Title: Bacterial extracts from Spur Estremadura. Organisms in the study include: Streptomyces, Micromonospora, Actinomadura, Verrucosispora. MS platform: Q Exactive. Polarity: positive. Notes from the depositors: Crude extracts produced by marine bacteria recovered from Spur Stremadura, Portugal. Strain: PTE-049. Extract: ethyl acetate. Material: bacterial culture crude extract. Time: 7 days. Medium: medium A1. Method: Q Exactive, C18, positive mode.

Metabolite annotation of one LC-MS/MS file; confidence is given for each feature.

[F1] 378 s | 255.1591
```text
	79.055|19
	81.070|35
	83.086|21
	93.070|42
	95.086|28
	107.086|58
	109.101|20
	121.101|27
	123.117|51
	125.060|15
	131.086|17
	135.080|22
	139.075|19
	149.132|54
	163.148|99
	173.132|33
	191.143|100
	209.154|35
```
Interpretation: Composition C14H23O4+; not identified further. (p = 1.00).
Fragment ions: 209.154: C13H21O2+ loss of CH2O2; 191.143: C13H19O+ loss of CH2O2 + H2O; 173.132: C13H17+ loss of CH6O4; 163.148: C12H19+ loss of C2H4O4; 149.132: C11H17+; 139.075: C8H11O2+; 135.080: C9H11O+; 131.086: C10H11+; 125.060: C7H9O2+; 123.117: C9H15+; 121.101: C9H13+; 109.101: C8H13+; 107.086: C8H11+; 95.086: C7H11+; 93.070: C7H9+; 83.086: C6H11+; 81.070: C6H9+; 79.055: C6H7+

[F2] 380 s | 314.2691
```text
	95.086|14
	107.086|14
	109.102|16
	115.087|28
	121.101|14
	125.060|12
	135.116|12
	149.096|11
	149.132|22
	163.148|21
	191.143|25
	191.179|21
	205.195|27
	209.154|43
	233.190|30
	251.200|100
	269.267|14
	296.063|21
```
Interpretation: Ion C18H36NO3+, likely [M+NH4]+ of C18H32O3; structure open. (p = 0.96).
Fragment ions: 251.200: C16H27O2+ loss of C2H9NO; 233.190: C16H25O+ loss of C2H11NO2; 205.195: C15H25+; 163.148: C12H19+; 149.132: C11H17+; 149.096: C10H13O+; 135.116: C10H15+; 125.060: C7H9O2+; 121.101: C9H13+; 109.102: C8H13+; 107.086: C8H11+; 95.086: C7H11+

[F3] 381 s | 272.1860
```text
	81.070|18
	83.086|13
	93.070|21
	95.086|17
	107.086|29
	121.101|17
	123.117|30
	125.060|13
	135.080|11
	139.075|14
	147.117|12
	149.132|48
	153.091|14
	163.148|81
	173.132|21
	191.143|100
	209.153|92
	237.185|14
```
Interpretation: Composition C14H26NO4+; not identified further. (p = 1.00).
Fragment ions: 209.153: C13H21O2+ loss of CH5NO2; 191.143: C13H19O+ loss of CH7NO3; 173.132: C13H17+ loss of CH9NO4; 163.148: C12H19+; 153.091: C9H13O2+; 149.132: C11H17+; 147.117: C11H15+; 139.075: C8H11O2+; 135.080: C9H11O+; 125.060: C7H9O2+; 123.117: C9H15+; 121.101: C9H13+; 107.086: C8H11+; 95.086: C7H11+; 93.070: C7H9+; 83.086: C6H11+; 81.070: C6H9+
